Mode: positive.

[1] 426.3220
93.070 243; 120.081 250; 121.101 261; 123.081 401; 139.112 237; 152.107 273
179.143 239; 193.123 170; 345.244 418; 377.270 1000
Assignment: Composition C24H44NO5+; not identified further. Observed at 11.0 min.
Annotated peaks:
  m/z 377.270 C23H37O4+ loss of CH7NO
  m/z 345.244 C22H33O3+ loss of C2H11NO2
  m/z 193.123 C12H17O2+
  m/z 179.143 C12H19O+
  m/z 152.107 C9H14NO+
  m/z 139.112 C9H15O+
  m/z 123.081 C8H11O+
  m/z 121.101 C9H13+
  m/z 93.070 C7H9+

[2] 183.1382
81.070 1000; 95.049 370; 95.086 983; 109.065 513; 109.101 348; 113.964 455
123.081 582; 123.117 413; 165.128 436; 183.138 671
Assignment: Composition C11H19O2+; not identified further. Observed at 9.0 min.
Annotated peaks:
  m/z 183.138 C11H19O2+ precursor
  m/z 165.128 C11H17O+ loss of H2O
  m/z 123.117 C9H15+ loss of C2H4O2
  m/z 123.081 C8H11O+ loss of C3H8O
  m/z 109.101 C8H13+ loss of C3H6O2
  m/z 109.065 C7H9O+ loss of C4H10O
  m/z 95.086 C7H11+ loss of C4H8O2
  m/z 95.049 C6H7O+ loss of C5H12O
  m/z 81.070 C6H9+ loss of C5H10O2

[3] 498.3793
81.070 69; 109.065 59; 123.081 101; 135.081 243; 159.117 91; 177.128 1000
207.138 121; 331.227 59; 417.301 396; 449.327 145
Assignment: Ion C28H52NO6+, likely [M+NH4]+ of C28H48O6; structure open. Observed at 11.3 min.
Annotated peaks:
  m/z 449.327 C27H45O5+ loss of CH7NO
  m/z 417.301 C26H41O4+ loss of C2H11NO2
  m/z 207.138 C13H19O2+
  m/z 177.128 C12H17O+
  m/z 159.117 C12H15+
  m/z 135.081 C9H11O+
  m/z 123.081 C8H11O+
  m/z 109.065 C7H9O+
  m/z 81.070 C6H9+

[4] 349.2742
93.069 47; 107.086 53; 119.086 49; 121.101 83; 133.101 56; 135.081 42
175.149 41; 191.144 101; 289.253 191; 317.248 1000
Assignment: Composition C22H37O3+; not identified further. Observed at 11.2 min.
Annotated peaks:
  m/z 317.248 C21H33O2+ loss of CH4O
  m/z 289.253 C20H33O+ loss of C2H4O2
  m/z 191.144 C13H19O+ loss of C9H18O2
  m/z 175.149 C13H19+ loss of C9H18O3
  m/z 135.081 C9H11O+
  m/z 133.101 C10H13+
  m/z 121.101 C9H13+
  m/z 119.086 C9H11+
  m/z 107.086 C8H11+

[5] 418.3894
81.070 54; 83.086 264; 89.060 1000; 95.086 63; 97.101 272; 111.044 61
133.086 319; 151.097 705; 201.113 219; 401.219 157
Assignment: Ion C24H52NO4+, likely [M+NH4]+ of C24H48O4; structure open. Class: Organooxygen compounds. Observed at 12.0 min.
Structure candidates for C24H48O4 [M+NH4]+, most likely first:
  2-[2-[2-[(Z)-octadec-9-enoxy]ethoxy]ethoxy]ethanol, CCCCCCCCC=CCCCCCCCCOCCOCCOCCO 44%
  other 56%
Annotated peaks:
  m/z 151.097 C6H15O4+
  m/z 111.044 C6H7O2+
  m/z 97.101 C7H13+
  m/z 95.086 C7H11+
  m/z 83.086 C6H11+
  m/z 81.070 C6H9+

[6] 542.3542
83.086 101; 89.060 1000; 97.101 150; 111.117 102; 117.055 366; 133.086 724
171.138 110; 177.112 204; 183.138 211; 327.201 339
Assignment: Ion C25H52NO11+, likely [M+NH4]+ of C25H48O11; structure open. Observed at 9.6 min.
Annotated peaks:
  m/z 327.201 C14H31O8+
  m/z 183.138 C11H19O2+
  m/z 177.112 C8H17O4+
  m/z 171.138 C10H19O2+
  m/z 133.086 C6H13O3+
  m/z 117.055 C5H9O3+
  m/z 111.117 C8H15+
  m/z 97.101 C7H13+
  m/z 89.060 C4H9O2+
  m/z 83.086 C6H11+

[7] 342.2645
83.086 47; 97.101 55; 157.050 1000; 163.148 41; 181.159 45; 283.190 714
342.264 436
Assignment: Composition C19H36NO4+; not identified further. Observed at 9.3 min.
Annotated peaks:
  m/z 342.264 C19H36NO4+ precursor
  m/z 283.190 C16H27O4+ loss of C3H9N
  m/z 181.159 C12H21O+ loss of C7H15NO3
  m/z 163.148 C12H19+ loss of C7H17NO4
  m/z 157.050 C7H9O4+ loss of C12H27N
  m/z 97.101 C7H13+
  m/z 83.086 C6H11+

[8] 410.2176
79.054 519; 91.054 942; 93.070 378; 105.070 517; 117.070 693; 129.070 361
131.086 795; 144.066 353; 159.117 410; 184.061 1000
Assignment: Composition C21H32NO7+; not identified further. Observed at 8.8 min.
Annotated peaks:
  m/z 184.061 C8H10NO4+
  m/z 159.117 C12H15+
  m/z 131.086 C10H11+
  m/z 129.070 C10H9+
  m/z 117.070 C9H9+
  m/z 105.070 C8H9+
  m/z 93.070 C7H9+
  m/z 91.054 C7H7+
  m/z 79.054 C6H7+

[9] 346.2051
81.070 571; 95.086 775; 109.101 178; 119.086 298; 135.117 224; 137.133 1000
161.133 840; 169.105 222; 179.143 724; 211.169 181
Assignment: Ion formula probably C17H32NO4S+. Observed at 8.9 min.
Annotated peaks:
  m/z 211.169 C13H23O2+ loss of C4H9NO2S
  m/z 179.143 C12H19O+ loss of C5H13NO3S
  m/z 169.105 C10H17S+ loss of C7H15NO4
  m/z 161.133 C12H17+ loss of C5H15NO4S
  m/z 137.133 C10H17+
  m/z 135.117 C10H15+
  m/z 119.086 C9H11+
  m/z 109.101 C8H13+
  m/z 95.086 C7H11+
  m/z 81.070 C6H9+

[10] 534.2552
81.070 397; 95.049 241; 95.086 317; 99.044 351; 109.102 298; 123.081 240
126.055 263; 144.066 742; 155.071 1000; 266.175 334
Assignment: Ion formula probably C24H40NO12+. Observed at 9.8 min.
Annotated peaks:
  m/z 266.175 C15H24NO3+
  m/z 155.071 C8H11O3+
  m/z 144.066 C6H10NO3+
  m/z 126.055 C6H8NO2+
  m/z 123.081 C8H11O+
  m/z 109.102 C8H13+
  m/z 99.044 C5H7O2+
  m/z 95.086 C7H11+
  m/z 95.049 C6H7O+
  m/z 81.070 C6H9+

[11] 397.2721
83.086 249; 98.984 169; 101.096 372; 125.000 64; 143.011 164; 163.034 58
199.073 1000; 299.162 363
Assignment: Composition C24H38NaO3+; not identified further. Another ion of the same compound would help confirm this. Observed at 10.4 min.
Annotated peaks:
  m/z 299.162 C17H24NaO3+ loss of C7H14
  m/z 199.073 C11H12NaO2+ loss of C13H26O
  m/z 143.011 C7H4NaO2+
  m/z 101.096 C6H13O+
  m/z 83.086 C6H11+

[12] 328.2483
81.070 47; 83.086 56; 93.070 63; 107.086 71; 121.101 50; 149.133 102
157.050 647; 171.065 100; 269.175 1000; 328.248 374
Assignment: Composition C18H34NO4+; not identified further. Class: Fatty Acyls. Observed at 8.7 min.
Annotated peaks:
  m/z 328.248 C18H34NO4+ precursor
  m/z 269.175 C15H25O4+ loss of C3H9N
  m/z 171.065 C8H11O4+ loss of C10H23N
  m/z 157.050 C7H9O4+ loss of C11H25N
  m/z 149.133 C11H17+ loss of C7H17NO4
  m/z 121.101 C9H13+
  m/z 107.086 C8H11+
  m/z 93.070 C7H9+
  m/z 83.086 C6H11+
  m/z 81.070 C6H9+

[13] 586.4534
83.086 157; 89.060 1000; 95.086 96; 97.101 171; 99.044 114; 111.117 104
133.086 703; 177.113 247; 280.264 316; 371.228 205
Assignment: Composition C29H64NO10+; not identified further. Observed at 9.6 min.
Annotated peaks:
  m/z 371.228 C16H35O9+
  m/z 280.264 C18H34NO+
  m/z 177.113 C8H17O4+
  m/z 133.086 C6H13O3+
  m/z 111.117 C8H15+
  m/z 99.044 C5H7O2+
  m/z 97.101 C7H13+
  m/z 95.086 C7H11+
  m/z 89.060 C4H9O2+
  m/z 83.086 C6H11+

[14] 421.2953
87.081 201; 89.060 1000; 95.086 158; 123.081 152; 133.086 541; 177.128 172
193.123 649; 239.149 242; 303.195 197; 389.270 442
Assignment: Ion formula probably C25H41O5+. Observed at 11.1 min.
Annotated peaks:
  m/z 389.270 C24H37O4+ loss of CH4O
  m/z 303.195 C19H27O3+ loss of C6H14O2
  m/z 193.123 C12H17O2+
  m/z 177.128 C12H17O+
  m/z 123.081 C8H11O+
  m/z 95.086 C7H11+
  m/z 87.081 C5H11O+

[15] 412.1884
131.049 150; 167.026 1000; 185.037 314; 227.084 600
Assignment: Ion C21H31ClNO5+, likely [M+NH4]+ of C21H27ClO5; structure open. Observed at 9.0 min.
Structure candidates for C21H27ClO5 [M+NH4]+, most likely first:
  CC(C)(c1ccc(OCC(O)CO)cc1)c1ccc(OCC(O)CCl)cc1 21%
  other 79%
Annotated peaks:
  m/z 227.084 C12H16ClO2+ loss of C9H15NO3
  m/z 185.037 C9H10ClO2+
  m/z 167.026 C9H8ClO+
  m/z 131.049 C9H7O+

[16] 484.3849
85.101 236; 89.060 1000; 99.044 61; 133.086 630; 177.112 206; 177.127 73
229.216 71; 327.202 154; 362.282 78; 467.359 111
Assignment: Ion C24H54NO8+, likely [M+NH4]+ of C24H50O8; structure open. Class: Organooxygen compounds. Observed at 10.3 min.
Structure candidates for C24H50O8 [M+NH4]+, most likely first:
  CCCCCCCCCCOCCOCCOCCOCCOCCOCCOCCO 50%
  other 50%
Annotated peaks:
  m/z 467.359 C24H51O8+ loss of NH3
  m/z 327.202 C14H31O8+ loss of C10H23N
  m/z 229.216 C14H29O2+
  m/z 177.127 C12H17O+
  m/z 177.112 C8H17O4+
  m/z 133.086 C6H13O3+
  m/z 99.044 C5H7O2+
  m/z 89.060 C4H9O2+
  m/z 85.101 C6H13+

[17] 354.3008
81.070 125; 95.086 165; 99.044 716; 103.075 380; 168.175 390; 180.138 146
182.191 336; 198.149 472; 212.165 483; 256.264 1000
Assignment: Composition C21H40NO3+; not identified further. Observed at 12.2 min.
Annotated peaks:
  m/z 256.264 C16H34NO+ loss of C5H6O2
  m/z 212.165 C12H22NO2+ loss of C9H18O
  m/z 198.149 C11H20NO2+ loss of C10H20O
  m/z 182.191 C12H24N+ loss of C9H16O3
  m/z 180.138 C11H18NO+ loss of C10H22O2
  m/z 168.175 C11H22N+ loss of C10H18O3
  m/z 103.075 C5H11O2+
  m/z 99.044 C5H7O2+
  m/z 95.086 C7H11+
  m/z 81.070 C6H9+

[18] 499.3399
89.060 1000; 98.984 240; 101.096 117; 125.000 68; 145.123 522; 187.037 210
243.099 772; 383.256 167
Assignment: Ion C24H52O8P+, likely [M+H]+ of C24H51O8P; structure open. Observed at 10.8 min.
Annotated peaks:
  m/z 383.256 C18H40O6P+ loss of C6H12O2
  m/z 243.099 C8H20O6P+
  m/z 187.037 C4H12O6P+
  m/z 145.123 C8H17O2+
  m/z 125.000 C2H6O4P+
  m/z 101.096 C6H13O+
  m/z 98.984 H4O4P+
  m/z 89.060 C4H9O2+

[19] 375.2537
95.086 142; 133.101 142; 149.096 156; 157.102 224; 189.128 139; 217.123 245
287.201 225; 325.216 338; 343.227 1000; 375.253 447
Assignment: Composition C23H35O4+; not identified further. Observed at 10.6 min.
Annotated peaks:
  m/z 375.253 C23H35O4+ precursor
  m/z 343.227 C22H31O3+ loss of CH4O
  m/z 325.216 C22H29O2+ loss of CH6O2
  m/z 287.201 C19H27O2+ loss of C4H8O2
  m/z 217.123 C14H17O2+ loss of C9H18O2
  m/z 189.128 C13H17O+ loss of C10H18O3
  m/z 157.102 C12H13+
  m/z 149.096 C10H13O+
  m/z 133.101 C10H13+
  m/z 95.086 C7H11+

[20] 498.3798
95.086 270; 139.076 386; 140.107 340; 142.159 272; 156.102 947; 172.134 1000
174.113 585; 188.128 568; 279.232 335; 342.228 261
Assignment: Composition C28H52NO6+; not identified further. Class: Fatty Acyls. Observed at 10.8 min.
Annotated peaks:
  m/z 342.228 C18H32NO5+ loss of C10H20O
  m/z 279.232 C18H31O2+
  m/z 188.128 C9H18NO3+
  m/z 174.113 C8H16NO3+
  m/z 172.134 C9H18NO2+
  m/z 156.102 C8H14NO2+
  m/z 142.159 C9H20N+
  m/z 140.107 C8H14NO+
  m/z 139.076 C8H11O2+
  m/z 95.086 C7H11+

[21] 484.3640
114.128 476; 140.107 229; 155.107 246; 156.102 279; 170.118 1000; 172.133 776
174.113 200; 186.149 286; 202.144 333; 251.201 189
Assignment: Composition C27H50NO6+; not identified further. Observed at 10.5 min.
Annotated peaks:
  m/z 251.201 C16H27O2+
  m/z 202.144 C10H20NO3+
  m/z 186.149 C10H20NO2+
  m/z 174.113 C8H16NO3+
  m/z 172.133 C9H18NO2+
  m/z 170.118 C9H16NO2+
  m/z 156.102 C8H14NO2+
  m/z 155.107 C9H15O2+
  m/z 140.107 C8H14NO+
  m/z 114.128 C7H16N+

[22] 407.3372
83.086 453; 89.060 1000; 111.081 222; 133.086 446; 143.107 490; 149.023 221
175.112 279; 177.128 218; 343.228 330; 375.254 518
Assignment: Ion C22H47O6+, likely [M+H]+ of C22H46O6; structure open. Observed at 10.9 min.
Annotated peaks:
  m/z 177.128 C12H17O+
  m/z 175.112 C12H15O+
  m/z 143.107 C8H15O2+
  m/z 111.081 C7H11O+
  m/z 83.086 C6H11+

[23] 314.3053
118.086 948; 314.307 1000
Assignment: Ion C19H40NO2+, likely [M+H]+ of C19H39NO2; structure open. Observed at 10.4 min.
Annotated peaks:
  m/z 314.307 C19H40NO2+ precursor
  m/z 118.086 C5H12NO2+ loss of C14H28

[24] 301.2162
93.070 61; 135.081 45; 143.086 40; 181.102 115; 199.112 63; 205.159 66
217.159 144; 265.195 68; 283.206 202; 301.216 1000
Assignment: Composition C20H29O2+; not identified further. Observed at 10.9 min.
Annotated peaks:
  m/z 301.216 C20H29O2+ precursor
  m/z 283.206 C20H27O+ loss of H2O
  m/z 265.195 C20H25+ loss of 2 H2O
  m/z 217.159 C15H21O+ loss of C5H8O
  m/z 205.159 C14H21O+ loss of C6H8O
  m/z 199.112 C14H15O+ loss of C6H14O
  m/z 143.086 C11H11+ loss of C9H18O2
  m/z 135.081 C9H11O+ loss of C11H18O
  m/z 93.070 C7H9+

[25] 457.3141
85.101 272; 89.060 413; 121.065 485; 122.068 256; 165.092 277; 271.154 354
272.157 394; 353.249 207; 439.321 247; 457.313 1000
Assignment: Ion C23H46NaO7+, likely [M+Na]+ of C23H46O7; structure open. Another ion of the same compound would help confirm this. Observed at 11.2 min.
Annotated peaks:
  m/z 457.313 C23H46NaO7+ precursor
  m/z 165.092 C10H13O2+
  m/z 121.065 C8H9O+
  m/z 89.060 C4H9O2+
  m/z 85.101 C6H13+

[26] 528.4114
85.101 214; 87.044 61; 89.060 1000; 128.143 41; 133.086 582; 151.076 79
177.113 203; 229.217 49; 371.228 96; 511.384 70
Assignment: Ion C26H58NO9+, likely [M+NH4]+ of C26H54O9; structure open. Observed at 10.3 min.
Structure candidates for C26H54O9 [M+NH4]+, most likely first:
  CCCCCCCCCCOCCOCCOCCOCCOCCOCCOCCOCCO 46%
  CC(C)CCCCCCCOCCOCCOCCOCCOCCOCCOCCOCCO 5%
  other 49%
Annotated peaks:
  m/z 511.384 C26H55O9+ loss of NH3
  m/z 371.228 C16H35O9+ loss of C10H23N
  m/z 229.217 C14H29O2+
  m/z 177.113 C8H17O4+
  m/z 151.076 C9H11O2+
  m/z 133.086 C6H13O3+
  m/z 89.060 C4H9O2+
  m/z 87.044 C4H7O2+
  m/z 85.101 C6H13+

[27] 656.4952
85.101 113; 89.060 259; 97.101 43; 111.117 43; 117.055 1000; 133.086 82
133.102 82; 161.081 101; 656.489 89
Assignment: Ion C33H70NO11+, likely [M+NH4]+ of C33H66O11; structure open. Class: Carboxylic acids and derivatives. Observed at 11.5 min.
Structure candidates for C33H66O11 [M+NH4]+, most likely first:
  CCCCCCCCCCCCCCOCCOCCOCCOCCOCCOCCOCCOCCOCC(=O)OC (in silico) 15%
  other 85%
Annotated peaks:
  m/z 656.489 C33H70NO11+ precursor
  m/z 161.081 C7H13O4+
  m/z 133.102 C10H13+
  m/z 133.086 C6H13O3+
  m/z 117.055 C5H9O3+
  m/z 111.117 C8H15+
  m/z 97.101 C7H13+
  m/z 89.060 C4H9O2+
  m/z 85.101 C6H13+

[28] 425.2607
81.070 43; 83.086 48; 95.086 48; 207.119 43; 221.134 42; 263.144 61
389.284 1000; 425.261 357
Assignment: No confident match or formula. Observed at 12.0 min.

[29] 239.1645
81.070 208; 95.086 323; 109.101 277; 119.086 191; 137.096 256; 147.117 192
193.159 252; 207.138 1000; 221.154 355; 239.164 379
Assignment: Level 3: related to the [M+H]+ ion of Methyl jasmonate, CCC=CCC1C(=O)CCC1CC(=O)OC, with +CH2 (+14.0157 Da). (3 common, 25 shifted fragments) Likely C14H22O3, observed as [M+H]+. The scaffold is a hypothesis. Observed at 9.9 min.
Annotated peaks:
  m/z 239.164 C14H23O3+ precursor
  m/z 221.154 C14H21O2+ loss of H2O
  m/z 207.138 C13H19O2+ loss of CH4O
  m/z 147.117 C11H15+ loss of C3H8O3
  m/z 137.096 C9H13O+ loss of C5H10O2
  m/z 119.086 C9H11+ loss of C5H12O3
  m/z 109.101 C8H13+ loss of C6H10O3
  m/z 95.086 C7H11+ loss of C7H12O3
  m/z 81.070 C6H9+ loss of C8H14O3

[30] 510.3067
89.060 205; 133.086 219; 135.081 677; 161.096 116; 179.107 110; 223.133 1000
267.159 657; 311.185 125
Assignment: Composition C27H44NO8+; not identified further. Class: Benzene and substituted derivatives. Observed at 8.5 min.
Annotated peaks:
  m/z 311.185 C17H27O5+ loss of C10H17NO3
  m/z 267.159 C15H23O4+
  m/z 223.133 C13H19O3+
  m/z 179.107 C11H15O2+
  m/z 161.096 C11H13O+
  m/z 135.081 C9H11O+

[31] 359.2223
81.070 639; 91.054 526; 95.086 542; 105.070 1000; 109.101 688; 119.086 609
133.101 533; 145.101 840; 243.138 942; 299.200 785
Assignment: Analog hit: FA 20:5;O | [M+H-H2O]+ | delta +58.0055 | +C2H2O2. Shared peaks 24, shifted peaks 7. Ion formula C22H31O4+. The formula is firmer than the structure. Observed at 10.2 min.
Annotated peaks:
  m/z 299.200 C20H27O2+ loss of C2H4O2
  m/z 243.138 C16H19O2+ loss of C6H12O2
  m/z 145.101 C11H13+
  m/z 133.101 C10H13+
  m/z 119.086 C9H11+
  m/z 109.101 C8H13+
  m/z 105.070 C8H9+
  m/z 95.086 C7H11+
  m/z 91.054 C7H7+
  m/z 81.070 C6H9+

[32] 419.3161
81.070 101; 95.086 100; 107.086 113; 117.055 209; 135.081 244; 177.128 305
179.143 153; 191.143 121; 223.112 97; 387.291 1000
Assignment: Composition C26H43O4+; not identified further. Observed at 11.5 min.
Annotated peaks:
  m/z 387.291 C25H39O3+ loss of CH4O
  m/z 223.112 C16H15O+ loss of C10H28O3
  m/z 191.143 C13H19O+
  m/z 179.143 C12H19O+
  m/z 177.128 C12H17O+
  m/z 135.081 C9H11O+
  m/z 117.055 C5H9O3+
  m/z 107.086 C8H11+
  m/z 95.086 C7H11+
  m/z 81.070 C6H9+

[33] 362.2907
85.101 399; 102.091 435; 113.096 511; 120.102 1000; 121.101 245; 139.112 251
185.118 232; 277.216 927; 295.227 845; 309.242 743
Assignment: Composition C19H40NO5+; not identified further. Class: Fatty Acyls. Observed at 9.6 min.
Annotated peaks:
  m/z 309.242 C19H33O3+ loss of 2 H2O + NH3
  m/z 295.227 C18H31O3+ loss of CH9NO2
  m/z 277.216 C18H29O2+ loss of CH11NO3
  m/z 185.118 C10H17O3+ loss of C9H23NO2
  m/z 139.112 C9H15O+
  m/z 121.101 C9H13+
  m/z 113.096 C7H13O+
  m/z 85.101 C6H13+

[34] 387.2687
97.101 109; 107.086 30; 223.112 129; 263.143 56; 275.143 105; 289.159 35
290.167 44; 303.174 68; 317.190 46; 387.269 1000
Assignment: The ion is best explained as C28H35O+. Observed at 11.9 min.
Annotated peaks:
  m/z 387.269 C28H35O+ precursor
  m/z 317.190 C23H25O+ loss of C5H10
  m/z 303.174 C22H23O+ loss of C6H12
  m/z 290.167 C21H22O+•
  m/z 289.159 C21H21O+ loss of C7H14
  m/z 275.143 C20H19O+ loss of C8H16
  m/z 263.143 C19H19O+ loss of C9H16
  m/z 223.112 C16H15O+ loss of C12H20
  m/z 107.086 C8H11+
  m/z 97.101 C7H13+

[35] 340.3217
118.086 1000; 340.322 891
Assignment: Composition C21H42NO2+; not identified further. Observed at 10.5 min.
Annotated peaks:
  m/z 340.322 C21H42NO2+ precursor
  m/z 118.086 C5H12NO2+

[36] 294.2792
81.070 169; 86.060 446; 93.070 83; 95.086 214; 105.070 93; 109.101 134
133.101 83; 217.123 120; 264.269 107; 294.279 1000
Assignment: Composition C19H36NO+; not identified further. Observed at 9.8 min.
Annotated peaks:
  m/z 294.279 C19H36NO+ precursor
  m/z 264.269 C18H34N+ loss of CH2O
  m/z 133.101 C10H13+ loss of C9H23NO
  m/z 109.101 C8H13+ loss of C11H23NO
  m/z 105.070 C8H9+ loss of C11H27NO
  m/z 95.086 C7H11+ loss of C12H25NO
  m/z 93.070 C7H9+
  m/z 86.060 C4H8NO+
  m/z 81.070 C6H9+

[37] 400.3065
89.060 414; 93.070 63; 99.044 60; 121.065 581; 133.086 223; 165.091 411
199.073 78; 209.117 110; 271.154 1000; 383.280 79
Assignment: Composition C22H42NO5+; not identified further. Class: Benzene and substituted derivatives. Observed at 10.4 min.
Annotated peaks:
  m/z 383.280 C22H39O5+ loss of NH3
  m/z 271.154 C14H23O5+ loss of C8H19N
  m/z 209.117 C12H17O3+ loss of C10H25NO2
  m/z 165.091 C10H13O2+
  m/z 121.065 C8H9O+
  m/z 99.044 C5H7O2+
  m/z 93.070 C7H9+

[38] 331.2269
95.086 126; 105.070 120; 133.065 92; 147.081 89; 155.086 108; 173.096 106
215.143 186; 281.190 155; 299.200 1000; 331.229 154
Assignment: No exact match. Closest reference: prostaglandin J2, CCCCCC(O)C=CC1=C(C=CCCCCC(=O)O)CCC1=O ([M+H-H2O]+ 317.2111), shifted by +14.0157 (+CH2). (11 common, 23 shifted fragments) That gives C21H31O3+. The scaffold is a hypothesis. Observed at 10.7 min.
Annotated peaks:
  m/z 331.229 C21H31O3+ precursor
  m/z 299.200 C20H27O2+ loss of CH4O
  m/z 281.190 C20H25O+ loss of CH6O2
  m/z 215.143 C15H19O+ loss of C6H12O2
  m/z 173.096 C12H13O+ loss of C9H18O2
  m/z 155.086 C12H11+ loss of C9H20O3
  m/z 147.081 C10H11O+ loss of C11H20O2
  m/z 133.065 C9H9O+ loss of C12H22O2
  m/z 105.070 C8H9+
  m/z 95.086 C7H11+

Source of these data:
Source given for the study: environmental samples
MS platform: Q Exactive
Run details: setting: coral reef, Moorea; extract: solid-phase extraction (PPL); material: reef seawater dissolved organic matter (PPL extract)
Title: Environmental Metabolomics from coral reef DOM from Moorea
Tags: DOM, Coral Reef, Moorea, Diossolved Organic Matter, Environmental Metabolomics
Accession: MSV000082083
